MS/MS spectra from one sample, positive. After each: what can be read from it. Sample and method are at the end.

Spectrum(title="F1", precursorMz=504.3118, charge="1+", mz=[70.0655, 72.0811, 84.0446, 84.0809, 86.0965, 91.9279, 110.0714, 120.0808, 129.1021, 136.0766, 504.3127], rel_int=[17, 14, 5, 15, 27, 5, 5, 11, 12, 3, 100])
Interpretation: Likely formula C27H47NO4S ([M+Na]+, ion C27H47NNaO4S+). Class: Steroids and steroid derivatives. Another ion of the same compound would help confirm this. It comes off at 5.1 min.
Fragment ions: 70.0655 C4H8N+ | 72.0811 C4H10N+ | 84.0446 C4H6NO+ | 84.0809 C5H10N+ | 86.0965 C5H12N+ | 120.0808 C8H10N+ | 136.0766 C8H10NO+ | 504.3127 precursor

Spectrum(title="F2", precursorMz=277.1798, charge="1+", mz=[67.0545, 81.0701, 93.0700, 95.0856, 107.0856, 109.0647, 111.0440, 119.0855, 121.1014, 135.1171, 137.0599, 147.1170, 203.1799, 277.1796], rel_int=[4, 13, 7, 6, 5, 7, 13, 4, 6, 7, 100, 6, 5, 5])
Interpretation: Composition C17H25O3+; not identified further. It comes off at 5.0 min.
Fragment ions: 67.0545 C5H7+ | 81.0701 C6H9+ | 93.0700 C7H9+ | 95.0856 C7H11+ | 107.0856 C8H11+ | 109.0647 C7H9O+ | 111.0440 C6H7O2+ | 119.0855 C9H11+ | 121.1014 C9H13+ | 135.1171 C10H15+ | 137.0599 C8H9O2+ | 147.1170 C11H15+ | 203.1799 C15H23+ (loss of C2H2O3) | 277.1796 precursor

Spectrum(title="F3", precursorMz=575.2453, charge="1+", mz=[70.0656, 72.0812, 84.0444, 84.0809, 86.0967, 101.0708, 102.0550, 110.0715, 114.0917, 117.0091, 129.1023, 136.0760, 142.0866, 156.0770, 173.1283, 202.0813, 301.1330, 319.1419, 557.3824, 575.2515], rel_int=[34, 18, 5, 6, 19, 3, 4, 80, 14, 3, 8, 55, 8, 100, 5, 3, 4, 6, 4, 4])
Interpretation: Likely formula C26H34N6O9 ([M+H]+, ion C26H35N6O9+). Class: Polypeptides. It comes off at 2.1 min.
Chance of each structure for C26H34N6O9 [M+H]+: CC(=O)NC(C(=O)NC(CC(=O)O)C(=O)NC(Cc1ccc(O)cc1)C(=O)NC(Cc1cnc[nH]1)C(=O)O)C(C)C (in silico) 11% | none of these 89%
Fragment ions: 70.0656 C4H8N+ | 72.0812 C4H10N+ | 84.0444 C4H6NO+ | 84.0809 C5H10N+ | 86.0967 C5H12N+ | 102.0550 C4H8NO2+ | 110.0715 C5H8N3+ | 114.0917 C6H12NO+ | 129.1023 C6H13N2O+ | 136.0760 C8H10NO+ | 142.0866 C7H12NO2+ | 156.0770 C6H10N3O2+ | 173.1283 C8H17N2O2+ | 575.2515 precursor

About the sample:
Species: Mus musculus
Instrument: Q Exactive
Preparation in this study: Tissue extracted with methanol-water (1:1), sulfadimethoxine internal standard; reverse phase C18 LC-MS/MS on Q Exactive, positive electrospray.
Extract: methanol-water (1:1)
Material: duodenum
Method: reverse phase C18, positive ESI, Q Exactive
Dataset: ABX 3D Mouse Plates 1-16
Accession: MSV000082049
